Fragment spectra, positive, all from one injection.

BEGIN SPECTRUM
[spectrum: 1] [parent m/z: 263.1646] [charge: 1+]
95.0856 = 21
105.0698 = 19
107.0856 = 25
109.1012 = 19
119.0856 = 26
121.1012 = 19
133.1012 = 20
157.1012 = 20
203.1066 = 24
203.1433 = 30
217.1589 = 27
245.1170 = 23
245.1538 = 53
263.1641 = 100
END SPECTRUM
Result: The ion is C16H23O3+. (p = 1.00). Observed at 8.8 min.
Peaks:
- 95.0856: C7H11+
- 105.0698: C8H9+
- 107.0856: C8H11+
- 109.1012: C8H13+
- 119.0856: C9H11+
- 157.1012: C12H13+
- 203.1066: C13H15O2+ (C3H8O lost)
- 203.1433: C14H19O+ (C2H4O2 lost)
- 217.1589: C15H21O+ (CH2O2 lost)
- 245.1538: C16H21O2+ (H2O lost)
- 263.1641: C16H23O3+ precursor

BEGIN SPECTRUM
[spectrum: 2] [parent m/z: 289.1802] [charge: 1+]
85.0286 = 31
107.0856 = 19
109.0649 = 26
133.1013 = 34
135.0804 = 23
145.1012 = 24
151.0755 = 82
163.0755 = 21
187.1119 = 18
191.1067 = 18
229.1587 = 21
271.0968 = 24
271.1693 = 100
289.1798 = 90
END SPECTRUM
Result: The ion is C18H25O3+. (p = 1.00). Observed at 8.8 min.
Peaks:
- 85.0286: C4H5O2+
- 107.0856: C8H11+
- 109.0649: C7H9O+
- 145.1012: C11H13+
- 151.0755: C9H11O2+
- 163.0755: C10H11O2+
- 187.1119: C13H15O+
- 191.1067: C12H15O2+ (C6H10O lost)
- 229.1587: C16H21O+ (C2H4O2 lost)
- 271.1693: C18H23O2+ (H2O lost)
- 289.1798: C18H25O3+ precursor

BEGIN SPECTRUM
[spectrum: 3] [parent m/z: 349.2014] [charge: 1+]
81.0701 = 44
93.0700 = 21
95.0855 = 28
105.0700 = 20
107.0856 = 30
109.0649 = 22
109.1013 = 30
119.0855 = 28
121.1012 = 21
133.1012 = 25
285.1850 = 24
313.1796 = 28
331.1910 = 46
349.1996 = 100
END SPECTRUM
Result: Likely formula C20H28O5 ([M+H]+, ion C20H29O5+). (p = 0.78). Observed at 8.8 min.
Peaks:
- 81.0701: C6H9+
- 93.0700: C7H9+
- 95.0855: C7H11+
- 105.0700: C8H9+
- 107.0856: C8H11+
- 109.0649: C7H9O+
- 109.1013: C8H13+
- 119.0855: C9H11+
- 285.1850: C19H25O2+ (CH2O2 + H2O lost)
- 313.1796: C20H25O3+ (2 H2O lost)
- 331.1910: C20H27O4+ (H2O lost)
- 349.1996: C20H29O5+ precursor

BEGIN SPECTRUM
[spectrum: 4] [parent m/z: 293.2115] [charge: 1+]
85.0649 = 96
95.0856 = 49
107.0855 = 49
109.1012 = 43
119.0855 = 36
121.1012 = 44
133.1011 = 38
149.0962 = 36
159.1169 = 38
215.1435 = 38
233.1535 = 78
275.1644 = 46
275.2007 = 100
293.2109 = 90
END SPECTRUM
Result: The ion is C18H29O3+. (p = 1.00). Observed at 8.8 min.
Peaks:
- 85.0649: C5H9O+
- 95.0856: C7H11+
- 107.0855: C8H11+
- 109.1012: C8H13+
- 119.0855: C9H11+
- 149.0962: C10H13O+
- 159.1169: C12H15+
- 215.1435: C15H19O+ (C3H10O2 lost)
- 233.1535: C15H21O2+ (C3H8O lost)
- 275.2007: C18H27O2+ (H2O lost)
- 293.2109: C18H29O3+ precursor

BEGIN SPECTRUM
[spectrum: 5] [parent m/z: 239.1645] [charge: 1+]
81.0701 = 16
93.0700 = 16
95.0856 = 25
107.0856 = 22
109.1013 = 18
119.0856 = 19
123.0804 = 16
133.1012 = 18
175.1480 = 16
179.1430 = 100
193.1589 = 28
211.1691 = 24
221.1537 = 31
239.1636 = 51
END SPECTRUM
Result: The ion is C14H23O3+. (p = 1.00). Observed at 8.8 min.
Peaks:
- 81.0701: C6H9+
- 93.0700: C7H9+
- 95.0856: C7H11+
- 107.0856: C8H11+
- 109.1013: C8H13+
- 119.0856: C9H11+
- 175.1480: C13H19+ (CH2O2 + H2O lost)
- 179.1430: C12H19O+ (C2H4O2 lost)
- 193.1589: C13H21O+ (CH2O2 lost)
- 211.1691: C13H23O2+ (CO lost)
- 221.1537: C14H21O2+ (H2O lost)
- 239.1636: C14H23O3+ precursor

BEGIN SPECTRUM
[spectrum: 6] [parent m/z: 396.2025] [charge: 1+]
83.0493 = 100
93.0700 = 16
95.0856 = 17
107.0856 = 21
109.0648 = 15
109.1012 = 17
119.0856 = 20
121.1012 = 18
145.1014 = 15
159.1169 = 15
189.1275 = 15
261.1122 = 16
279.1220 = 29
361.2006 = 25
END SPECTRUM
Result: Likely formula C20H26O7 ([M+NH4]+, ion C20H30NO7+). (p = 0.97). Observed at 8.8 min.
Peaks:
- 83.0493: C5H7O+
- 93.0700: C7H9+
- 95.0856: C7H11+
- 107.0856: C8H11+
- 109.0648: C7H9O+
- 109.1012: C8H13+
- 119.0856: C9H11+
- 145.1014: C11H13+
- 159.1169: C12H15+
- 189.1275: C13H17O+
- 261.1122: C15H17O4+
- 279.1220: C15H19O5+

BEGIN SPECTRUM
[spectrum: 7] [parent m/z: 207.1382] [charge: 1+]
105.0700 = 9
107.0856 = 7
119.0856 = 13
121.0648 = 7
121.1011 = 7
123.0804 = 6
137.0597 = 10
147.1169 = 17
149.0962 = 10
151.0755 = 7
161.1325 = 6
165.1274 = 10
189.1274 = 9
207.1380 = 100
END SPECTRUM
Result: The ion is C13H19O2+. (p = 1.00). Observed at 8.8 min.
Peaks:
- 105.0700: C8H9+
- 107.0856: C8H11+
- 119.0856: C9H11+ (C4H8O2 lost)
- 121.0648: C8H9O+ (C5H10O lost)
- 137.0597: C8H9O2+ (C5H10 lost)
- 147.1169: C11H15+ (C2H4O2 lost)
- 149.0962: C10H13O+ (C3H6O lost)
- 151.0755: C9H11O2+ (C4H8 lost)
- 161.1325: C12H17+ (CH2O2 lost)
- 165.1274: C11H17O+ (C2H2O lost)
- 189.1274: C13H17O+ (H2O lost)
- 207.1380: C13H19O2+ precursor

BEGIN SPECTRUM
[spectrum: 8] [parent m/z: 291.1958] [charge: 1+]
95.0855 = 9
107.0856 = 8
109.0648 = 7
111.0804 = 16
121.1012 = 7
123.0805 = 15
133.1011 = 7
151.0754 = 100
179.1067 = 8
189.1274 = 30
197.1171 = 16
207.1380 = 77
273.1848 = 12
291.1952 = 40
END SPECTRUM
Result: The ion is C18H27O3+. (p = 0.99). Observed at 8.8 min.
Peaks:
- 95.0855: C7H11+
- 107.0856: C8H11+
- 109.0648: C7H9O+
- 111.0804: C7H11O+
- 151.0754: C9H11O2+
- 179.1067: C11H15O2+
- 189.1274: C13H17O+
- 197.1171: C11H17O3+ (C7H10 lost)
- 207.1380: C13H19O2+ (C5H8O lost)
- 273.1848: C18H25O2+ (H2O lost)
- 291.1952: C18H27O3+ precursor

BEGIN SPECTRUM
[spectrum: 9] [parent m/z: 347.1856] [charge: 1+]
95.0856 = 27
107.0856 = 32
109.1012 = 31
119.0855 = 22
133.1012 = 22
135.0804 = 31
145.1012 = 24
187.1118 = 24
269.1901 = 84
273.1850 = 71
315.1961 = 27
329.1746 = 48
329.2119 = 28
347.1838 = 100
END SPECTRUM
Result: The ion is C20H27O5+. (p = 1.00). Observed at 8.8 min.
Peaks:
- 95.0856: C7H11+
- 107.0856: C8H11+
- 109.1012: C8H13+
- 119.0855: C9H11+
- 145.1012: C11H13+
- 187.1118: C13H15O+
- 269.1901: C19H25O+ (CH2O4 lost)
- 273.1850: C18H25O2+ (C2H2O3 lost)
- 329.1746: C20H25O4+ (H2O lost)
- 347.1838: C20H27O5+ precursor

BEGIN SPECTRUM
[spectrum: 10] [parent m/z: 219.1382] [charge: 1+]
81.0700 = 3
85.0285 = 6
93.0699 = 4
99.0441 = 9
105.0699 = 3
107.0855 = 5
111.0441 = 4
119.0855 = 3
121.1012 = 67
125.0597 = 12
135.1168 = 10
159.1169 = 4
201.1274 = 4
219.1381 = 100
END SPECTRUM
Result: The ion is C14H19O2+. (p = 1.00). Observed at 8.8 min.
Peaks:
- 81.0700: C6H9+
- 85.0285: C4H5O2+
- 93.0699: C7H9+
- 99.0441: C5H7O2+
- 105.0699: C8H9+
- 107.0855: C8H11+
- 111.0441: C6H7O2+
- 119.0855: C9H11+
- 125.0597: C7H9O2+ (C7H10 lost)
- 135.1168: C10H15+ (C4H4O2 lost)
- 159.1169: C12H15+ (C2H4O2 lost)
- 201.1274: C14H17O+ (H2O lost)
- 219.1381: C14H19O2+ precursor

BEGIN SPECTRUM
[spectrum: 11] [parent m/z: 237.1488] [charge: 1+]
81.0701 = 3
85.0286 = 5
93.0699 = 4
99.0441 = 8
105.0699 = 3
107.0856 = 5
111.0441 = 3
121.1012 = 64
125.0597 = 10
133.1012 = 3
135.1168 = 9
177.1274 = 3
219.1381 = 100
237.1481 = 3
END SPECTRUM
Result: Likely formula C14H20O3 ([M+H]+, ion C14H21O3+). (p = 0.94). Observed at 8.9 min.
Peaks:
- 85.0286: C4H5O2+
- 99.0441: C5H7O2+
- 107.0856: C8H11+
- 125.0597: C7H9O2+
- 135.1168: C10H15+
- 219.1381: C14H19O2+ (H2O lost)
- 237.1481: C14H21O3+ precursor

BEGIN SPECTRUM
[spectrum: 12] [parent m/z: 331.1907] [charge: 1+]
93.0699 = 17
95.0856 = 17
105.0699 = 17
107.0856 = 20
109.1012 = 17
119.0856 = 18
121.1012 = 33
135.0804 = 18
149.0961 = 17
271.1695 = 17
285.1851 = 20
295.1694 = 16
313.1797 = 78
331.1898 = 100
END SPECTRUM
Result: The ion is C20H27O4+. (p = 1.00). Observed at 8.9 min.
Peaks:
- 93.0699: C7H9+
- 95.0856: C7H11+
- 105.0699: C8H9+
- 107.0856: C8H11+
- 109.1012: C8H13+
- 119.0856: C9H11+
- 149.0961: C10H13O+
- 271.1695: C18H23O2+ (C2H4O2 lost)
- 285.1851: C19H25O2+ (CH2O2 lost)
- 295.1694: C20H23O2+ (2 H2O lost)
- 313.1797: C20H25O3+ (H2O lost)
- 331.1898: C20H27O4+ precursor

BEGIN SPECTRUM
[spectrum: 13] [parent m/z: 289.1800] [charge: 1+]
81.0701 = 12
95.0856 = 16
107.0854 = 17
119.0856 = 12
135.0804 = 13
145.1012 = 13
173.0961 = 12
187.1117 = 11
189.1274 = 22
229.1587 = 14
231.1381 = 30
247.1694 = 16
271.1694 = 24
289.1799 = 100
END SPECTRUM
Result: The ion is C18H25O3+. (p = 1.00). Observed at 8.9 min.
Peaks:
- 81.0701: C6H9+
- 95.0856: C7H11+
- 107.0854: C8H11+
- 119.0856: C9H11+
- 145.1012: C11H13+
- 173.0961: C12H13O+
- 187.1117: C13H15O+
- 189.1274: C13H17O+
- 229.1587: C16H21O+ (C2H4O2 lost)
- 231.1381: C15H19O2+ (C3H6O lost)
- 247.1694: C16H23O2+ (C2H2O lost)
- 271.1694: C18H23O2+ (H2O lost)
- 289.1799: C18H25O3+ precursor

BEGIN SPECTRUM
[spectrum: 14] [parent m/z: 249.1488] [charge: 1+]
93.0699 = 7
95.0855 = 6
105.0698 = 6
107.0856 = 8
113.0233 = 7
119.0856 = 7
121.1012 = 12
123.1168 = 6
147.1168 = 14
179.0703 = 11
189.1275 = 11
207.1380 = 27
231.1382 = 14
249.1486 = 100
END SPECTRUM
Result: Likely formula C15H20O3 ([M+H]+, ion C15H21O3+). (p = 0.77). Observed at 8.9 min.
Peaks:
- 93.0699: C7H9+
- 95.0855: C7H11+
- 105.0698: C8H9+
- 107.0856: C8H11+
- 113.0233: C5H5O3+
- 119.0856: C9H11+
- 123.1168: C9H15+
- 147.1168: C11H15+
- 179.0703: C10H11O3+ (C5H10 lost)
- 189.1275: C13H17O+ (C2H4O2 lost)
- 207.1380: C13H19O2+ (C2H2O lost)
- 231.1382: C15H19O2+ (H2O lost)
- 249.1486: C15H21O3+ precursor

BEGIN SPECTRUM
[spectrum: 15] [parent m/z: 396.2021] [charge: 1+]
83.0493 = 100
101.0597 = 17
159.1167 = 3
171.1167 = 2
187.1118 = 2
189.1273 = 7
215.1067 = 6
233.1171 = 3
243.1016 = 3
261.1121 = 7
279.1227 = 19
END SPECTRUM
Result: The ion is C20H30NO7+. (p = 1.00). Observed at 8.9 min.
Peaks:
- 83.0493: C5H7O+
- 101.0597: C5H9O2+
- 189.1273: C13H17O+
- 215.1067: C14H15O2+
- 261.1121: C15H17O4+
- 279.1227: C15H19O5+

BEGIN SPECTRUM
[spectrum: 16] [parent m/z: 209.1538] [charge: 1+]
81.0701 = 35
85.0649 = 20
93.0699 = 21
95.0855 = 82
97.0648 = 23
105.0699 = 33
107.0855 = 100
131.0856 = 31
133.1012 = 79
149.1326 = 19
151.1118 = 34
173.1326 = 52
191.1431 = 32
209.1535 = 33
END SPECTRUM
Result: The ion is C13H21O2+. (p = 1.00). Observed at 8.9 min.
Peaks:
- 81.0701: C6H9+
- 85.0649: C5H9O+
- 93.0699: C7H9+
- 95.0855: C7H11+
- 97.0648: C6H9O+
- 105.0699: C8H9+
- 107.0855: C8H11+
- 131.0856: C10H11+ (C3H10O2 lost)
- 149.1326: C11H17+ (C2H4O2 lost)
- 151.1118: C10H15O+ (C3H6O lost)
- 173.1326: C13H17+ (2 H2O lost)
- 191.1431: C13H19O+ (H2O lost)
- 209.1535: C13H21O2+ precursor

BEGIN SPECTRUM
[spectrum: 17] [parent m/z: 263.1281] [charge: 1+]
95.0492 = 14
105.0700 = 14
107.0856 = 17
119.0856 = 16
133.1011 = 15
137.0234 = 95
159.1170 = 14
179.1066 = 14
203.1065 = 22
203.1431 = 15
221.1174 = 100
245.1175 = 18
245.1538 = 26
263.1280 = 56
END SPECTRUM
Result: The ion is C15H19O4+. (p = 1.00). Observed at 9.0 min.
Peaks:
- 95.0492: C6H7O+
- 105.0700: C8H9+
- 107.0856: C8H11+
- 119.0856: C9H11+
- 137.0234: C7H5O3+
- 159.1170: C12H15+
- 179.1066: C11H15O2+ (C4H4O2 lost)
- 203.1065: C13H15O2+ (C2H4O2 lost)
- 221.1174: C13H17O3+ (C2H2O lost)
- 245.1175: C15H17O3+ (H2O lost)
- 263.1280: C15H19O4+ precursor

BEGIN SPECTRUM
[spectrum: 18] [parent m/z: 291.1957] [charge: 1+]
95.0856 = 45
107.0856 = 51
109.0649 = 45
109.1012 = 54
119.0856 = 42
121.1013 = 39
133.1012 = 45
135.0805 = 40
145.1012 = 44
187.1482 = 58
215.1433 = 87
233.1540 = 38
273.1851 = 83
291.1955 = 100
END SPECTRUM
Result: The ion is C18H27O3+. (p = 1.00). Observed at 9.0 min.
Peaks:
- 95.0856: C7H11+
- 107.0856: C8H11+
- 109.0649: C7H9O+
- 109.1012: C8H13+
- 119.0856: C9H11+
- 145.1012: C11H13+
- 187.1482: C14H19+
- 215.1433: C15H19O+ (C3H8O2 lost)
- 233.1540: C15H21O2+ (C3H6O lost)
- 273.1851: C18H25O2+ (H2O lost)
- 291.1955: C18H27O3+ precursor

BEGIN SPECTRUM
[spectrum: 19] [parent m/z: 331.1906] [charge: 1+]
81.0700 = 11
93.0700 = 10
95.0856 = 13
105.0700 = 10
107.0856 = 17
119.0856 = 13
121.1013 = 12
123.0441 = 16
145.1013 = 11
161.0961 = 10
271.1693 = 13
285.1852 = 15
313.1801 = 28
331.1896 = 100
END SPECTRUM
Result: The ion is C20H27O4+. (p = 0.99). Observed at 9.0 min.
Peaks:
- 81.0700: C6H9+
- 93.0700: C7H9+
- 95.0856: C7H11+
- 105.0700: C8H9+
- 107.0856: C8H11+
- 119.0856: C9H11+
- 123.0441: C7H7O2+
- 145.1013: C11H13+
- 161.0961: C11H13O+
- 271.1693: C18H23O2+ (C2H4O2 lost)
- 285.1852: C19H25O2+ (CH2O2 lost)
- 313.1801: C20H25O3+ (H2O lost)
- 331.1896: C20H27O4+ precursor

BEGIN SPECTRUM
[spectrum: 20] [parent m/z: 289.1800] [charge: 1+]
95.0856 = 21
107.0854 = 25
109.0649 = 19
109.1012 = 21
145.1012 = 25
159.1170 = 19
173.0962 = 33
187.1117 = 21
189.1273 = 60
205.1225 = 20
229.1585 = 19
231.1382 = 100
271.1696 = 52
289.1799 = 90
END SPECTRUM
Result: The ion is C18H25O3+. (p = 0.99). Observed at 9.0 min.
Peaks:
- 95.0856: C7H11+
- 107.0854: C8H11+
- 109.0649: C7H9O+
- 109.1012: C8H13+
- 145.1012: C11H13+
- 159.1170: C12H15+
- 173.0962: C12H13O+
- 187.1117: C13H15O+
- 189.1273: C13H17O+
- 205.1225: C13H17O2+ (C5H8O lost)
- 229.1585: C16H21O+ (C2H4O2 lost)
- 231.1382: C15H19O2+ (C3H6O lost)
- 271.1696: C18H23O2+ (H2O lost)
- 289.1799: C18H25O3+ precursor

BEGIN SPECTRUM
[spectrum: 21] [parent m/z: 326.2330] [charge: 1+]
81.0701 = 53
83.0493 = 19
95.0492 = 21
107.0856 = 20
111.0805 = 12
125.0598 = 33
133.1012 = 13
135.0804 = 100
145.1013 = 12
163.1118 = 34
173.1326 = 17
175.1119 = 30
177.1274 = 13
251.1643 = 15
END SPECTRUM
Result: The ion is C18H32NO4+. (p = 0.99). Observed at 9.0 min.
Peaks:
- 81.0701: C6H9+
- 83.0493: C5H7O+
- 95.0492: C6H7O+
- 107.0856: C8H11+
- 111.0805: C7H11O+
- 125.0598: C7H9O2+
- 145.1013: C11H13+
- 163.1118: C11H15O+
- 173.1326: C13H17+
- 175.1119: C12H15O+
- 177.1274: C12H17O+
- 251.1643: C15H23O3+ (C3H9NO lost)

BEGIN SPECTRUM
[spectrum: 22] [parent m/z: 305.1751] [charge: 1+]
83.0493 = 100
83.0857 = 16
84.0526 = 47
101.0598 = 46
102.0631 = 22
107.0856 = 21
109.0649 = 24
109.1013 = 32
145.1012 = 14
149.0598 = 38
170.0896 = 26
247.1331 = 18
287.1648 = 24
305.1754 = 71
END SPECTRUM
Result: The ion is C18H25O4+. (p = 0.98). Observed at 9.0 min.
Candidates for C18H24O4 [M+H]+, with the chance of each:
- C=C1CCC(C2CC(=O)OC2=O)C(=O)CCC2C1CC2(C)C 0.07
- CC(C)=CC(=O)C=C(C)CCC12CC(=O)CCC1OC(=O)C2 0.03
- not listed 0.90
Peaks:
- 83.0493: C5H7O+
- 83.0857: C6H11+
- 101.0598: C5H9O2+
- 107.0856: C8H11+
- 109.0649: C7H9O+
- 109.1013: C8H13+
- 145.1012: C11H13+
- 149.0598: C9H9O2+
- 247.1331: C15H19O3+ (C3H6O lost)
- 287.1648: C18H23O3+ (H2O lost)
- 305.1754: C18H25O4+ precursor

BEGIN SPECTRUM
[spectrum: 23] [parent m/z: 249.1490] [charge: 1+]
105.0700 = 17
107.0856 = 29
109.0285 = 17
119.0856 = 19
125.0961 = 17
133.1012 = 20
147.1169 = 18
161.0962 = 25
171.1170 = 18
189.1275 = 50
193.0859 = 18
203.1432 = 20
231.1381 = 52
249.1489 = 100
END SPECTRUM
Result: The ion is C15H21O3+. (p = 1.00). Observed at 9.0 min.
Peaks:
- 105.0700: C8H9+
- 107.0856: C8H11+
- 109.0285: C6H5O2+
- 119.0856: C9H11+
- 125.0961: C8H13O+
- 147.1169: C11H15+
- 161.0962: C11H13O+ (C4H8O2 lost)
- 171.1170: C13H15+ (C2H6O3 lost)
- 189.1275: C13H17O+ (C2H4O2 lost)
- 193.0859: C11H13O3+ (C4H8 lost)
- 203.1432: C14H19O+ (CH2O2 lost)
- 231.1381: C15H19O2+ (H2O lost)
- 249.1489: C15H21O3+ precursor

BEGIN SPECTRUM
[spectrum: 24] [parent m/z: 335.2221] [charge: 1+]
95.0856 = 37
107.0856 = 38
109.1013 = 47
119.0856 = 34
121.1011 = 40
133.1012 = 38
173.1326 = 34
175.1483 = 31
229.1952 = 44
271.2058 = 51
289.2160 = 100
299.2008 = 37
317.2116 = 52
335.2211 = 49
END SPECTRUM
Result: Level 3: related to the [M+H-2H2O]+ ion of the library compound, CC1CCC2(CO)C(C(=O)O)=CCCC2C1(C)CCC(CO)CCO, with +O (+15.9949 Da). (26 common, 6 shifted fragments) Ion formula C20H31O4+. The scaffold is a hypothesis. Observed at 9.0 min.
Peaks:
- 95.0856: C7H11+
- 107.0856: C8H11+
- 109.1013: C8H13+
- 119.0856: C9H11+
- 173.1326: C13H17+
- 175.1483: C13H19+
- 229.1952: C17H25+
- 271.2058: C19H27O+ (CH2O2 + H2O lost)
- 289.2160: C19H29O2+ (CH2O2 lost)
- 299.2008: C20H27O2+ (2 H2O lost)
- 317.2116: C20H29O3+ (H2O lost)
- 335.2211: C20H31O4+ precursor

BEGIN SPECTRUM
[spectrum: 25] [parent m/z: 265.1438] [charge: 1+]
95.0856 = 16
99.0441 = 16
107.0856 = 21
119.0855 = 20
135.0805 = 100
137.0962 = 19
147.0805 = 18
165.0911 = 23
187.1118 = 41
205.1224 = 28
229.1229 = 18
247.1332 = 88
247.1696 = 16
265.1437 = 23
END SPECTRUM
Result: The ion is C15H21O4+. (p = 1.00). Observed at 9.0 min.
Peaks:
- 95.0856: C7H11+
- 99.0441: C5H7O2+
- 107.0856: C8H11+
- 119.0855: C9H11+
- 137.0962: C9H13O+
- 147.0805: C10H11O+
- 165.0911: C10H13O2+
- 187.1118: C13H15O+ (C2H6O3 lost)
- 205.1224: C13H17O2+ (C2H4O2 lost)
- 229.1229: C15H17O2+ (2 H2O lost)
- 247.1332: C15H19O3+ (H2O lost)
- 265.1437: C15H21O4+ precursor

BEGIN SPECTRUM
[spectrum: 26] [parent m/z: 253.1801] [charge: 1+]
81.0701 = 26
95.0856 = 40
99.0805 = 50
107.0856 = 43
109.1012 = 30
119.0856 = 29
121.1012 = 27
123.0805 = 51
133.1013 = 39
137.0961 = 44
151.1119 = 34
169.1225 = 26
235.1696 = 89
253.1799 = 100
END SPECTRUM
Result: Likely formula C15H24O3 ([M+H]+, ion C15H25O3+). (p = 0.93). Observed at 9.0 min.
Candidates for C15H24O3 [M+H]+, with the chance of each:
- 9-(3,5-dimethylfuran-2-yl)-nonanoic acid, Cc1cc(C)c(CCCCCCCCC(=O)O)o1 0.08
- 3-Methyl-5-propyl-2-furanheptanoic acid, CCCc1cc(C)c(CCCCCCC(=O)O)o1 0.04
- not listed 0.88
Peaks:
- 81.0701: C6H9+
- 95.0856: C7H11+
- 99.0805: C6H11O+
- 107.0856: C8H11+
- 109.1012: C8H13+
- 119.0856: C9H11+
- 137.0961: C9H13O+
- 151.1119: C10H15O+
- 169.1225: C10H17O2+ (C5H8O lost)
- 235.1696: C15H23O2+ (H2O lost)
- 253.1799: C15H25O3+ precursor

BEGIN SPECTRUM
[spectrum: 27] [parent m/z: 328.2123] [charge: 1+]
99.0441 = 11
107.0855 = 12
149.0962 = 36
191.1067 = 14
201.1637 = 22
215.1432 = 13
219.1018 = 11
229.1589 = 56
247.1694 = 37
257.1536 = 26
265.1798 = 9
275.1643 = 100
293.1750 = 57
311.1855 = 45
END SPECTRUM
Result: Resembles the [M+NH4]+ spectrum of Isolactarorufin (CC1(C)CC2C(C1)C(C)(O)C13CC1(COC3=O)C2O, m/z 284.1856); the precursor differs by +C2H4O. (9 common, 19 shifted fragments) Ion C17H30NO5+, neutral C17H26O5. The scaffold is a hypothesis. Observed at 9.1 min.
Peaks:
- 99.0441: C5H7O2+
- 107.0855: C8H11+
- 149.0962: C10H13O+
- 215.1432: C15H19O+
- 229.1589: C16H21O+ (CH9NO4 lost)
- 247.1694: C16H23O2+ (CH7NO3 lost)
- 257.1536: C17H21O2+ (H9NO3 lost)
- 265.1798: C16H25O3+ (CH5NO2 lost)
- 275.1643: C17H23O3+ (2 H2O + NH3 lost)
- 293.1750: C17H25O4+ (H2O + NH3 lost)
- 311.1855: C17H27O5+ (NH3 lost)

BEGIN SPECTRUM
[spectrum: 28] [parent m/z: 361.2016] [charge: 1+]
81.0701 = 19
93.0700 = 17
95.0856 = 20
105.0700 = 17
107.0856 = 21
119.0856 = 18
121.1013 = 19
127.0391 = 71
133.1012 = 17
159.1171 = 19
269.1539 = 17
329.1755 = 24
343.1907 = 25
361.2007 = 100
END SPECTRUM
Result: The ion is C21H29O5+. (p = 1.00). Observed at 9.1 min.
Peaks:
- 81.0701: C6H9+
- 93.0700: C7H9+
- 95.0856: C7H11+
- 105.0700: C8H9+
- 107.0856: C8H11+
- 119.0856: C9H11+
- 127.0391: C6H7O3+
- 159.1171: C12H15+
- 269.1539: C18H21O2+ (C3H8O3 lost)
- 329.1755: C20H25O4+ (CH4O lost)
- 343.1907: C21H27O4+ (H2O lost)
- 361.2007: C21H29O5+ precursor

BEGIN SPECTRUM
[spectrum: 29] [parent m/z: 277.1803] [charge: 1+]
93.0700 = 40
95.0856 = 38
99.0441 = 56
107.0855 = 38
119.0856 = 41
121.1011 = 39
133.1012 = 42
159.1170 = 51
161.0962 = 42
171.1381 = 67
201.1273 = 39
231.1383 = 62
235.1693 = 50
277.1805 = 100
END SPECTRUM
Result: The ion is C17H25O3+. (p = 1.00). Observed at 9.1 min.
Peaks:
- 93.0700: C7H9+
- 95.0856: C7H11+
- 99.0441: C5H7O2+
- 107.0855: C8H11+
- 119.0856: C9H11+
- 159.1170: C12H15+
- 161.0962: C11H13O+
- 171.1381: C10H19O2+
- 201.1273: C14H17O+ (C3H8O2 lost)
- 231.1383: C15H19O2+ (C2H6O lost)
- 235.1693: C15H23O2+ (C2H2O lost)
- 277.1805: C17H25O3+ precursor

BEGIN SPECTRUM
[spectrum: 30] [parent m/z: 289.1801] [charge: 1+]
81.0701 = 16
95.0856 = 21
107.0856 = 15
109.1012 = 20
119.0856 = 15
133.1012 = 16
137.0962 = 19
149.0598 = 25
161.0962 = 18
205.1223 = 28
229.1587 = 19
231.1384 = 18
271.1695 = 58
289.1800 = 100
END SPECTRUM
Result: The ion is C18H25O3+. (p = 0.99). Observed at 9.1 min.
Peaks:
- 81.0701: C6H9+
- 95.0856: C7H11+
- 107.0856: C8H11+
- 109.1012: C8H13+
- 119.0856: C9H11+
- 137.0962: C9H13O+
- 149.0598: C9H9O2+
- 161.0962: C11H13O+
- 205.1223: C13H17O2+ (C5H8O lost)
- 229.1587: C16H21O+ (C2H4O2 lost)
- 231.1384: C15H19O2+ (C3H6O lost)
- 271.1695: C18H23O2+ (H2O lost)
- 289.1800: C18H25O3+ precursor

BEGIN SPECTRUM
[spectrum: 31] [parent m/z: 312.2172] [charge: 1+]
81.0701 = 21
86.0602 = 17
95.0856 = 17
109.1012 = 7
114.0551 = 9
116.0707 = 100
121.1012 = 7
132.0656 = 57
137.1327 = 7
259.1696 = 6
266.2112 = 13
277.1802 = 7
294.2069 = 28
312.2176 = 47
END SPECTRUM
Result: The ion is C17H30NO4+. Likely class: Carboxylic acids and derivatives. (p = 1.00). Observed at 9.1 min.
Peaks:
- 81.0701: C6H9+
- 86.0602: C4H8NO+
- 95.0856: C7H11+
- 109.1012: C8H13+
- 114.0551: C5H8NO2+
- 116.0707: C5H10NO2+
- 132.0656: C5H10NO3+
- 137.1327: C10H17+
- 259.1696: C17H23O2+ (2 H2O + NH3 lost)
- 266.2112: C16H28NO2+ (CH2O2 lost)
- 277.1802: C17H25O3+ (H2O + NH3 lost)
- 294.2069: C17H28NO3+ (H2O lost)
- 312.2176: C17H30NO4+ precursor

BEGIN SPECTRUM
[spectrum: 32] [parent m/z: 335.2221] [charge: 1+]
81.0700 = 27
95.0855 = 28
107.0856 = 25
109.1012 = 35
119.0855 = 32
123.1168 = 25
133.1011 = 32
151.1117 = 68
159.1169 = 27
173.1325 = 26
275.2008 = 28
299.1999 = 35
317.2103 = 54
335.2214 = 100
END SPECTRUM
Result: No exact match. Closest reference: 6-Oxocativic acid, CC1=CC(=O)C2C(C)(C)CCCC2(C)C1CCC(C)CC(=O)O ([M+H]+ 321.2424), shifted by +13.9793 (+O -H2). (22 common, 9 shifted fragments) Formula C20H30O4, [M+H]+. Treat the relationship as a lead only. Observed at 9.1 min.
Peaks:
- 81.0700: C6H9+
- 95.0855: C7H11+
- 107.0856: C8H11+
- 109.1012: C8H13+
- 119.0855: C9H11+
- 123.1168: C9H15+
- 151.1117: C10H15O+
- 159.1169: C12H15+
- 173.1325: C13H17+
- 299.1999: C20H27O2+ (2 H2O lost)
- 317.2103: C20H29O3+ (H2O lost)
- 335.2214: C20H31O4+ precursor

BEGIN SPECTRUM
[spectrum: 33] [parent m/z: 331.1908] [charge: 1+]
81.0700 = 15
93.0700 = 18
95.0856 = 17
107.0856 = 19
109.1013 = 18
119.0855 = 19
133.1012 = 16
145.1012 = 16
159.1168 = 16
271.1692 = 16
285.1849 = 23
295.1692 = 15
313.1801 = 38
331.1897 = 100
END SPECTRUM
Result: The ion is C20H27O4+. (p = 1.00). Observed at 9.1 min.
Peaks:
- 81.0700: C6H9+
- 93.0700: C7H9+
- 95.0856: C7H11+
- 107.0856: C8H11+
- 109.1013: C8H13+
- 119.0855: C9H11+
- 145.1012: C11H13+
- 159.1168: C12H15+
- 271.1692: C18H23O2+ (C2H4O2 lost)
- 285.1849: C19H25O2+ (CH2O2 lost)
- 295.1692: C20H23O2+ (2 H2O lost)
- 313.1801: C20H25O3+ (H2O lost)
- 331.1897: C20H27O4+ precursor

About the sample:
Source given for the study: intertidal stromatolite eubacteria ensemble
Acquired on: Q Exactive
Study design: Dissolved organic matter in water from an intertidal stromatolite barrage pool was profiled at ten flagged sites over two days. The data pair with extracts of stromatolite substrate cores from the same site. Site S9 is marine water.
Sample metadata: material: pool water (dissolved organic matter); site: S6; method: C18 reverse phase, positive ESI, Q Exactive; setting: stromatolite barrage pool
Dataset: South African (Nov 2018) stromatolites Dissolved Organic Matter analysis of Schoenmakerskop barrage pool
